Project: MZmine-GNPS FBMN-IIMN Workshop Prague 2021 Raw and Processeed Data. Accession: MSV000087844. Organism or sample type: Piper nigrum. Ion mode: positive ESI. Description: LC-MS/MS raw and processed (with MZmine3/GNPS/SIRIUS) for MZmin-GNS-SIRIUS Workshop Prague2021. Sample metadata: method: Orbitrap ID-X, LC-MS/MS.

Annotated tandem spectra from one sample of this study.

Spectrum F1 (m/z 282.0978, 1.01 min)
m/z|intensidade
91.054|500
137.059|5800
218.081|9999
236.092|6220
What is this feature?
C13H16NO6+; most likely C13H15NO6 as [M+H]+. No structure assigned. Estimated probability 0.95.
Possible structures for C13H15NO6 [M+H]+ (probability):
O=C(O)CCC(=NCCc1ccc(O)c(O)c1)C(=O)O (in silico), p=0.09
O=C(O)C(Cc1ccc(O)c(O)c1)N1CC(O)CC1=O, p=0.08
O=C(CCC(=O)C(=O)O)NCCc1ccc(O)c(O)c1 (in silico), p=0.04
C=CC1=C(C=CO)C(=O)N(C(CCC(=O)O)C(=O)O)C1, p=0.03
other, p=0.76
Fragment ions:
91.054 = C7H7+ loss of C6H9NO6
137.059 = C8H9O2+ loss of C5H7NO4
218.081 = C12H12NO3+ loss of CH2O2 + H2O
236.092 = C12H14NO4+ loss of CH2O2

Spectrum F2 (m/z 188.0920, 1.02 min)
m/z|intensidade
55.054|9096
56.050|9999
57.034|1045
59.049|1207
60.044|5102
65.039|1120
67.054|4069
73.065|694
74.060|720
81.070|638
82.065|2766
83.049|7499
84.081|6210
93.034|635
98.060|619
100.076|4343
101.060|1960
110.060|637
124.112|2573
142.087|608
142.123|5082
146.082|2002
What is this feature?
Composition C8H14NO4+; not identified further. Estimated probability 1.00.
Fragment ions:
55.054 = C4H7+ loss of C4H7NO4
56.050 = C3H6N+ loss of C5H8O4
57.034 = C3H5O+ loss of C5H9NO3
59.049 = C3H7O+ loss of C5H7NO3
60.044 = C2H6NO+ loss of C6H8O3
65.039 = C5H5+ loss of C3H9NO4
67.054 = C5H7+ loss of C3H7NO4
73.065 = C4H9O+ loss of C4H5NO3
74.060 = C3H8NO+ loss of C5H6O3
81.070 = C6H9+ loss of C2H5NO4
82.065 = C5H8N+ loss of C3H6O4
83.049 = C5H7O+ loss of C3H7NO3
84.081 = C5H10N+ loss of C3H4O4
93.034 = C6H5O+ loss of C2H9NO3
98.060 = C5H8NO+ loss of C3H6O3
100.076 = C5H10NO+ loss of C3H4O3
101.060 = C5H9O2+ loss of C3H5NO2
110.060 = C6H8NO+ loss of C2H6O3

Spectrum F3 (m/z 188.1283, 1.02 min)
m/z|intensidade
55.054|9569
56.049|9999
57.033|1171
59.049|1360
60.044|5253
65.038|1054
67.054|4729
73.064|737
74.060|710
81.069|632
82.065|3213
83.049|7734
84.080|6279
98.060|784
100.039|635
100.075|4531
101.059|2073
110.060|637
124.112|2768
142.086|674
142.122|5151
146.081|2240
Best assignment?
C9H18NO3+; most likely C9H17NO3 as [M+H]+. No structure assigned. Estimated probability 0.97.
Possible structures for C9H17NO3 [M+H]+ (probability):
5-[(propan-2-ylamino)methyl]oxolane-2-carboxylic acid, CC(C)NCC1CCC(C(=O)O)O1, p=0.49
other, p=0.51
Fragment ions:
55.054 = C4H7+ loss of C5H11NO3
56.049 = C3H6N+ loss of C6H12O3
57.033 = C3H5O+ loss of C6H13NO2
59.049 = C3H7O+ loss of C6H11NO2
60.044 = C2H6NO+ loss of C7H12O2
65.038 = C5H5+ loss of C4H13NO3
67.054 = C5H7+ loss of C4H11NO3
73.064 = C4H9O+ loss of C5H9NO2
74.060 = C3H8NO+ loss of C6H10O2
81.069 = C6H9+ loss of C3H9NO3
82.065 = C5H8N+ loss of C4H10O3
83.049 = C5H7O+ loss of C4H11NO2
84.080 = C5H10N+ loss of C4H8O3
98.060 = C5H8NO+ loss of C4H10O2
100.039 = C4H6NO2+ loss of C5H12O
100.075 = C5H10NO+ loss of C4H8O2
101.059 = C5H9O2+ loss of C4H9NO
110.060 = C6H8NO+ loss of C3H10O2
124.112 = C8H14N+ loss of CH2O2 + H2O
142.086 = C7H12NO2+ loss of C2H6O
142.122 = C8H16NO+ loss of CH2O2
146.081 = C6H12NO3+ loss of C3H6
